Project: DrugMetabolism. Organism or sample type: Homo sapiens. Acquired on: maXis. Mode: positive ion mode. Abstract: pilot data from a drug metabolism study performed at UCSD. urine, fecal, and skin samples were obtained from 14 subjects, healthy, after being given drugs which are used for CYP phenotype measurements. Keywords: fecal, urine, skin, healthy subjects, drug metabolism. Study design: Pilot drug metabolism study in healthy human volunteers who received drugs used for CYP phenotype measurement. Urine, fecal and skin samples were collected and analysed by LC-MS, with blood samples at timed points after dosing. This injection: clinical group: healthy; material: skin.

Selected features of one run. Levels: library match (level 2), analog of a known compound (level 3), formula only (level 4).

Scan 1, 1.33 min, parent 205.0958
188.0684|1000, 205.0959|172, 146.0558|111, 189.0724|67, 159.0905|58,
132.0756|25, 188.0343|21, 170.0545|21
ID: [M+H]+ of Tryptophan (C11H12N2O2); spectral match. c1cccc2c(CC(N)C(=O)O)c[nH]c12 Alternative with the same formula: O=C(O)CNCc1c[nH]c2ccccc12. Compound class: Organoheterocyclic compounds > Indoles and derivatives.
Peak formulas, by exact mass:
205.0959 precursor
188.0684 C11H10NO2+ loss of NH3
159.0905 C10H11N2+ loss of CH2O2

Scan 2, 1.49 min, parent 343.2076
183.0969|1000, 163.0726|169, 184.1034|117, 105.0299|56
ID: Composition C16H32NaO6+; not identified further. Estimated probability 0.97.
Peak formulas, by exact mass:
183.0969 C8H16NaO3+

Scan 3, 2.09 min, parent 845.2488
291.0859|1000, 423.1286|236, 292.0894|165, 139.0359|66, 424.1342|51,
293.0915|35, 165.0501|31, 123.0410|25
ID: Composition C40H45O20+; not identified further. Likely class: Flavonoids. Estimated probability 0.94.
Peak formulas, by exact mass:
291.0859 C15H15O6+
Possible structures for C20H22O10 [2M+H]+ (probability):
Oc1ccc(C2Oc3cc(OC4OCC(O)C(O)C4O)cc(O)c3CC2O)cc1O, p=0.30
OCC1OC(Oc2cc(O)c3c(c2)OC(c2ccc(O)c(O)c2)C(O)C3)C(O)C1O, p=0.08
other, p=0.62

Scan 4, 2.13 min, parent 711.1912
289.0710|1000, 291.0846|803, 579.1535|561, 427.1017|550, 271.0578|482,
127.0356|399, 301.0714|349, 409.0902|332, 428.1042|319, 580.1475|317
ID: Ion C35H35O16+, likely [M+H]+ of C35H34O16; structure open. Likely class: Flavonoids. Estimated probability 0.99.
Peak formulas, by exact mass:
409.0902 C22H17O8+
301.0714 C16H13O6+
291.0846 C15H15O6+
289.0710 C15H13O6+
271.0578 C15H11O5+
Possible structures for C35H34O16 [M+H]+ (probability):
Oc1cc(O)c2c(c1)OC(c1ccc(O)c(O)c1)C(OC1OCC(O)C(O)C1O)C2c1c(O)cc(O)c2c1OC(c1ccc(O)c(O)c1)C(O)C2 (in silico), p=0.09
Oc1cc(O)c2c(c1)OC(c1ccc(O)c(O)c1)C(O)C2c1c(OC2OCC(O)C(O)C2O)cc(O)c2c1OC(c1ccc(O)c(O)c1)C(O)C2, p=0.07
other, p=0.84

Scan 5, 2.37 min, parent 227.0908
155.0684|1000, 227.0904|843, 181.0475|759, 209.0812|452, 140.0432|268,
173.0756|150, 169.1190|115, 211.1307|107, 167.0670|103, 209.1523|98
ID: Ion C11H15O5+, likely [M+H]+ of C11H14O5; structure open. Likely class: Organooxygen compounds. Estimated probability 0.97.
Peak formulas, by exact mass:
227.0904 precursor
209.0812 C11H13O4+ loss of H2O
181.0475 C9H9O4+ loss of C2H6O
155.0684 C8H11O3+ loss of C3H4O2
Possible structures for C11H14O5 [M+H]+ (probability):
COc1cc(C(=O)CCO)cc(OC)c1O, p=0.33
3-hydroxy-1-(2-hydroxy-4,5-dimethoxyphenyl)propan-1-one, COc1cc(O)c(C(=O)CCO)cc1OC, p=0.15
3-hydroxy-1-(3-hydroxy-4,5-dimethoxyphenyl)propan-1-one, COc1cc(C(=O)CCO)cc(O)c1OC, p=0.06
3-hydroxy-1-(2-hydroxy-4,6-dimethoxyphenyl)propan-1-one, COc1cc(O)c(C(=O)CCO)c(OC)c1, p=0.03
other, p=0.43

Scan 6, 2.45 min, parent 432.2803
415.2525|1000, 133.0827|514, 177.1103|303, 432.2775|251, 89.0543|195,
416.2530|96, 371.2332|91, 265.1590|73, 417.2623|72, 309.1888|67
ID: Composition C18H42NO10+; not identified further. Another ion of the same compound would help confirm this. Estimated probability 0.91.
Peak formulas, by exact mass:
432.2775 precursor
415.2525 C18H39O10+ loss of NH3
177.1103 C8H17O4+

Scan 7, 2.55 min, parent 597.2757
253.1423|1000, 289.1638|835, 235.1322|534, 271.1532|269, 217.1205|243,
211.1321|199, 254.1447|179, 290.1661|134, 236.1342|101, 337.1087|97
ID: Ion C26H45O15+, likely [M+H]+ of C26H44O15; structure open. Likely class: Fatty Acyls. Estimated probability 0.94.
Peak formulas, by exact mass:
337.1087 C13H21O10+
289.1638 C14H25O6+
271.1532 C14H23O5+
253.1423 C14H21O4+
235.1322 C14H19O3+
217.1205 C14H17O2+
211.1321 C12H19O3+

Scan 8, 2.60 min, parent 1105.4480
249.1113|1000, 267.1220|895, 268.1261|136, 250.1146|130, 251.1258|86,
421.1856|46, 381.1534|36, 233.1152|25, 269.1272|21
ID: Composition C54H73O24+; not identified further. Likely class: Lignan glycosides. Estimated probability 0.98.
Peak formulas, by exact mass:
267.1220 C14H19O5+
251.1258 C14H19O4+
249.1113 C14H17O4+
Possible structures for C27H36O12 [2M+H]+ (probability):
Lyoniside, COc1cc(C2c3c(cc(OC)c(O)c3OC)CC(CO)C2COC2OCC(O)C(O)C2O)cc(OC)c1O, p=0.30
COc1cc(C2c3c(cc(OC)c(OC4OCC(O)C(O)C4O)c3OC)CC(CO)C2CO)cc(OC)c1O, p=0.12
COc1cc(C2c3c(cc(OC)c(O)c3OC)CC(COC3C(O)OCC(O)C3O)C2CO)cc(OC)c1O, p=0.04
other, p=0.54

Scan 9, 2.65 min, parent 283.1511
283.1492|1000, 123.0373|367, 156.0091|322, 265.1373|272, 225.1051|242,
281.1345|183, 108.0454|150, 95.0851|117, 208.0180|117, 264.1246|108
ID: Not annotated.

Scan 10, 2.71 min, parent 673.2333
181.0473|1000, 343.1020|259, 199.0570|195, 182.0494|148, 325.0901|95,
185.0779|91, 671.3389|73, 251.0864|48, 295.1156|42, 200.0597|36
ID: Ion C30H41O17+, likely [M+H]+ of C30H40O17; structure open. Likely class: Tannins. Estimated probability 0.96.
Peak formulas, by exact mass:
343.1020 C15H19O9+
325.0901 C15H17O8+
295.1156 C15H19O6+
251.0864 C20H11+
181.0473 C9H9O4+

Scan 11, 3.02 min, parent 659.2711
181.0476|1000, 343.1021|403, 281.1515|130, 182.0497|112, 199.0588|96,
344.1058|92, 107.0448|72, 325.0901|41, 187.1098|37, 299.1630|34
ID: Composition C34H43O13+; not identified further. Estimated probability 0.91.
Peak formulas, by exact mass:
343.1021 C15H19O9+
325.0901 C15H17O8+
281.1515 C19H21O2+
199.0588 C9H11O5+
181.0476 C9H9O4+

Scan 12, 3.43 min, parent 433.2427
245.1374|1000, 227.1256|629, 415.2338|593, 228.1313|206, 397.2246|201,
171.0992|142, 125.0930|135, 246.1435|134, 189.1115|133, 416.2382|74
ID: Tentative composition C21H37O9+.
Peak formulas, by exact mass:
415.2338 C21H35O8+ loss of H2O
245.1374 C12H21O5+
227.1256 C12H19O4+
189.1115 C9H17O4+
171.0992 C9H15O3+

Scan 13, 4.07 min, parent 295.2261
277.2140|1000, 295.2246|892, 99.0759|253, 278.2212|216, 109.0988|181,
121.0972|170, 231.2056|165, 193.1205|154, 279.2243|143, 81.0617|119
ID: Composition C18H31O3+; not identified further. Estimated probability 0.98.
Peak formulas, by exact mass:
295.2246 precursor
277.2140 C18H29O2+ loss of H2O
193.1205 C12H17O2+

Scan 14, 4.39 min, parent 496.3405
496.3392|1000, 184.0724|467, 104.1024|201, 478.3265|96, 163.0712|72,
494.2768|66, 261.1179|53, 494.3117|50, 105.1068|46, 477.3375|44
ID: Composition C24H51NO7P+; not identified further. Likely class: Glycerophospholipids. Estimated probability 0.99.
Peak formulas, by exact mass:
496.3392 precursor
478.3265 C24H49NO6P+ loss of H2O
184.0724 C5H15NO4P+

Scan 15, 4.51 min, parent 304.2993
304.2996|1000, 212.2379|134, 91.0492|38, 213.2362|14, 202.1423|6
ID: Benzododecinium, CCCCCCCCCCCC[N+](C)(C)Cc1ccccc1 or a close isomer (C21H38N, [M]+). Likely class: Benzene and substituted derivatives. Estimated probability 0.94.
Peak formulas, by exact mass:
304.2996 precursor
212.2379 C14H30N+ loss of C7H8
Possible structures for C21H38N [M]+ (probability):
Benzododecinium, CCCCCCCCCCCC[N+](C)(C)Cc1ccccc1, p=0.94
other, p=0.06

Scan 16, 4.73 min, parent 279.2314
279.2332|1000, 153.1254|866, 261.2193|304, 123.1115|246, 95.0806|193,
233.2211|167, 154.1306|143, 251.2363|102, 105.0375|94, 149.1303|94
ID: Composition C18H31O2+; not identified further. Estimated probability 0.92.
Peak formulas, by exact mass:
279.2332 precursor
261.2193 C18H29O+ loss of H2O
251.2363 C17H31O+ loss of CO
153.1254 C10H17O+
149.1303 C11H17+

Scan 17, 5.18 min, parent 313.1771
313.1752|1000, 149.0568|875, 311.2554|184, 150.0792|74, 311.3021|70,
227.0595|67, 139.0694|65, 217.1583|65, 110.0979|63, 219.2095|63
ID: C18H26O3, seen as [M+Na]+; assigned to Octinoxate, CCCCC(CC)COC(=O)C=Cc1ccc(OC)cc1. Likely class: Cinnamic acids and derivatives. Another ion of the same compound would help confirm this. Estimated probability 0.93.
Peak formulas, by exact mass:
313.1752 precursor
217.1583 C15H21O+ loss of C3H5NaO2
149.0568 C7H10NaO2+

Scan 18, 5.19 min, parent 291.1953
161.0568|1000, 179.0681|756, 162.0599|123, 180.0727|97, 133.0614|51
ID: Neutral formula C18H26O3 ([M+H]+); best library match Octinoxate, SMILES C(CCC)C(CC)COC(=O)C=Cc1ccc(OC)cc1. (Phenylpropanoids and polyketides > Cinnamic acids and derivatives).
Peak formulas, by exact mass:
179.0681 C10H11O3+ (piece *OC(=O)C=Cc1ccc(OC)cc1)

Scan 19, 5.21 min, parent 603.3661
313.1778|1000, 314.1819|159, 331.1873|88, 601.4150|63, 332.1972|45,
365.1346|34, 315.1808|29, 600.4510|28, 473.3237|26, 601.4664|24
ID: Composition C36H52NaO6+; not identified further. Estimated probability 0.99.

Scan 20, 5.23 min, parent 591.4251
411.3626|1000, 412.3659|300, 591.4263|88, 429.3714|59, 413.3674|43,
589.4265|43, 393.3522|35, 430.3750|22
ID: Ion C35H59O7+, likely [M+H]+ of C35H58O7; structure open. Estimated probability 0.95.
Peak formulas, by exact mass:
591.4263 precursor
429.3714 C29H49O2+
411.3626 C29H47O+
Possible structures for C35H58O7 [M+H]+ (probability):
CCC(CCC(C)C1CCC2C3C(=O)C=C4CC(OC5OC(CO)C(O)C(O)C5O)CCC4(C)C3CCC12C)C(C)C, p=0.47
other, p=0.53

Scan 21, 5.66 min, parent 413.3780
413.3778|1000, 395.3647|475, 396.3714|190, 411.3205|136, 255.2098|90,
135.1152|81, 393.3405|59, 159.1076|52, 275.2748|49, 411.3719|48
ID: Composition C29H49O+; not identified further. Estimated probability 0.97.
Peak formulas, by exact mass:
395.3647 C29H47+ loss of H2O
275.2748 C20H35+
255.2098 C19H27+
135.1152 C10H15+

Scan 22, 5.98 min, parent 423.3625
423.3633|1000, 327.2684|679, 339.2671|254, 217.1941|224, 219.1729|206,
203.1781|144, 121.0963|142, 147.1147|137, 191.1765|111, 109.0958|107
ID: Tentative composition C30H47O+. Estimated probability 0.88.
Peak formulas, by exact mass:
423.3633 precursor
339.2671 C24H35O+ loss of C6H12
327.2684 C23H35O+ loss of C7H12
219.1729 C15H23O+
217.1941 C16H25+
203.1781 C15H23+
191.1765 C14H23+
147.1147 C11H15+

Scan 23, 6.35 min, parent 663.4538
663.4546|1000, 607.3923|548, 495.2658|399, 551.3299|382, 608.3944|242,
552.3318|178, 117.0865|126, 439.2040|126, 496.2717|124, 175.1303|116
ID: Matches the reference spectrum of Tris(2,4-di-tert-butylphenyl)phosphate. Formula C42H63O4P, ion [M+H]+, structure CC(C)(C)c1ccc(OP(=O)(Oc2ccc(C(C)(C)C)cc2C(C)(C)C)Oc2ccc(C(C)(C)C)cc2C(C)(C)C)c(C(C)(C)C)c1. Compound class: Organic acids and derivatives / Organic phosphoric acids and derivatives.
Peak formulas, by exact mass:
663.4546 precursor
607.3923 C38H56O4P+ loss of C4H8
551.3299 C34H48O4P+
495.2658 C30H40O4P+
439.2040 C26H32O4P+
